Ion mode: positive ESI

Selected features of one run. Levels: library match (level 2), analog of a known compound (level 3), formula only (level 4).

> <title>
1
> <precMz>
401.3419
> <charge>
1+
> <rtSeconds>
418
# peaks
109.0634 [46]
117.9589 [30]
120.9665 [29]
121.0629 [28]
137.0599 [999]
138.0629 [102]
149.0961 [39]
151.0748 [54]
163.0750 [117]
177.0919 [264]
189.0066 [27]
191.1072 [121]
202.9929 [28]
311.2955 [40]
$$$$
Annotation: Composition C27H45O2+; not identified further. Class: Prenol lipids. Confidence 0.99.
Peak formulas, by exact mass: 311.2955: C20H39O2+ loss of C7H6 | 191.1072: C12H15O2+ | 177.0919: C11H13O2+ | 163.0750: C10H11O2+ | 151.0748: C9H11O2+ | 137.0599: C8H9O2+
Ranked candidates for C27H44O2 [M+H]+: CC(=CCCC1(C)CCc2cc(O)cc(C)c2O1)CCCC(C)CCCC(C)C: 0.30 | something else: 0.70

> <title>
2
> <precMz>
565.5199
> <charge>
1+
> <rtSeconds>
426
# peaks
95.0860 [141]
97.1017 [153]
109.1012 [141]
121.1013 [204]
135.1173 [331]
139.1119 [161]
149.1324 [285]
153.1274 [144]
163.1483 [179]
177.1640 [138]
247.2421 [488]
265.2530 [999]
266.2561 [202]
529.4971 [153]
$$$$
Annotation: Composition C36H69O4+; not identified further. Class: Fatty Acyls. Confidence 1.00.
Peak formulas, by exact mass: 529.4971: C36H65O2+ loss of 2 H2O | 265.2530: C18H33O+ | 247.2421: C18H31+ | 177.1640: C13H21+ | 163.1483: C12H19+ | 153.1274: C10H17O+ | 149.1324: C11H17+ | 139.1119: C9H15O+ | 135.1173: C10H15+ | 121.1013: C9H13+ | 109.1012: C8H13+ | 97.1017: C7H13+ | 95.0860: C7H11+

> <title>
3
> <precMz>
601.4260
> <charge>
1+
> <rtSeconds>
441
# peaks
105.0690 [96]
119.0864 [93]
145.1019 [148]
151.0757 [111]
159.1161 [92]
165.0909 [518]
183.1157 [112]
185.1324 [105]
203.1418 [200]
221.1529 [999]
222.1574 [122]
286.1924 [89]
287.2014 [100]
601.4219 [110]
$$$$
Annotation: Composition C40H57O4+; not identified further. Class: Prenol lipids. Confidence 1.00.
Peak formulas, by exact mass: 601.4219: C40H57O4+ precursor | 287.2014: C19H27O2+ | 221.1529: C14H21O2+ | 185.1324: C14H17+ | 165.0909: C10H13O2+ | 159.1161: C12H15+ | 151.0757: C9H11O2+ | 145.1019: C11H13+ | 119.0864: C9H11+

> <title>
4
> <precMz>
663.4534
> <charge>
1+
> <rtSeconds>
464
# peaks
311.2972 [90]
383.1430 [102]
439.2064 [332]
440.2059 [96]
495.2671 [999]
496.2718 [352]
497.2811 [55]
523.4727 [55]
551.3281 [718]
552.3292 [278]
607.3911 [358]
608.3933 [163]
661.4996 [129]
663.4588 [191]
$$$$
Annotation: [M+H]+ of Tris(2,4-di-tert-butylphenyl)phosphate (C42H63O4P); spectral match. CC(C)(C)c1ccc(OP(=O)(Oc2ccc(C(C)(C)C)cc2C(C)(C)C)Oc2ccc(C(C)(C)C)cc2C(C)(C)C)c(C(C)(C)C)c1. Compound class: Organic acids and derivatives / Organic phosphoric acids and derivatives.
Peak formulas, by exact mass: 663.4588: C42H64O4P+ precursor | 607.3911: C38H56O4P+ loss of C4H8 | 551.3281: C34H48O4P+ | 495.2671: C30H40O4P+

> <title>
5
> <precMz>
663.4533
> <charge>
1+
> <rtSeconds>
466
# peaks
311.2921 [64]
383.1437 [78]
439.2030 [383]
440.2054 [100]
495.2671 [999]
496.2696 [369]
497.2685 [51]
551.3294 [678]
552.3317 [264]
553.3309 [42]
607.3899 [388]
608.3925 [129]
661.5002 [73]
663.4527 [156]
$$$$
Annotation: Putatively Tris(2,4-di-tert-butylphenyl)phosphate (C42H63O4P, [M+H]+): CC(C)(C)c1cc(C(C)(C)C)ccc1OP(=O)(Oc1ccc(C(C)(C)C)cc1C(C)(C)C)Oc1ccc(C(C)(C)C)cc1C(C)(C)C. Compound class: Organic phosphoric acids and derivatives.
Peak formulas, by exact mass: 663.4527: C42H64O4P+ precursor | 607.3899: C38H56O4P+ loss of C4H8 | 551.3294: C34H48O4P+ | 495.2671: C30H40O4P+ | 439.2030: C26H32O4P+

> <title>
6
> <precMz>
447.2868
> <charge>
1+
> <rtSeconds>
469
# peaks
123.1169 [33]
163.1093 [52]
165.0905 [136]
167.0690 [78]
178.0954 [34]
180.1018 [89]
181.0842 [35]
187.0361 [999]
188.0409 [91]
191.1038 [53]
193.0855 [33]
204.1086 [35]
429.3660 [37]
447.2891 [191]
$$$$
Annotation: Likely formula C28H40O3 ([M+Na]+, ion C28H40NaO3+). Confidence 0.91.
Peak formulas, by exact mass: 447.2891: C28H40NaO3+ precursor | 191.1038: C10H16NaO2+ | 187.0361: C9H8NaO3+ | 167.0690: C7H12NaO3+ | 165.0905: C10H13O2+ | 163.1093: C9H16NaO+

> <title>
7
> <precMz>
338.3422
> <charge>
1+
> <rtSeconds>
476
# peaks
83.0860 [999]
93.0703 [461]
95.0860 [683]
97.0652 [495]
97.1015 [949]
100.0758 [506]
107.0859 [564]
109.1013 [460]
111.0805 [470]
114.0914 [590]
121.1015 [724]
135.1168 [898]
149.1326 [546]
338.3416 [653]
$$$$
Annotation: Composition C22H44NO+; not identified further. Class: Fatty Acyls. Confidence 1.00.
Peak formulas, by exact mass: 338.3416: C22H44NO+ precursor | 149.1326: C11H17+ | 135.1168: C10H15+ | 121.1015: C9H13+ | 114.0914: C6H12NO+ | 111.0805: C7H11O+ | 109.1013: C8H13+ | 107.0859: C8H11+ | 100.0758: C5H10NO+ | 97.1015: C7H13+ | 97.0652: C6H9O+ | 95.0860: C7H11+ | 93.0703: C7H9+ | 83.0860: C6H11+

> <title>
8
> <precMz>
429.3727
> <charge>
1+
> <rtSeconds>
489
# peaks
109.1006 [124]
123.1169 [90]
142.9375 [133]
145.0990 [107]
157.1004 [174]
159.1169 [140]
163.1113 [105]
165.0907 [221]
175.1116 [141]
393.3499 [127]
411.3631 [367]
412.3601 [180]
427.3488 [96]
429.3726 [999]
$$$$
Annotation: Composition C29H49O2+; not identified further. Confidence 0.99.
Peak formulas, by exact mass: 429.3726: C29H49O2+ precursor | 411.3631: C29H47O+ loss of H2O | 175.1116: C12H15O+ | 165.0907: C10H13O2+ | 163.1113: C11H15O+ | 159.1169: C12H15+ | 157.1004: C12H13+ | 123.1169: C9H15+ | 109.1006: C8H13+
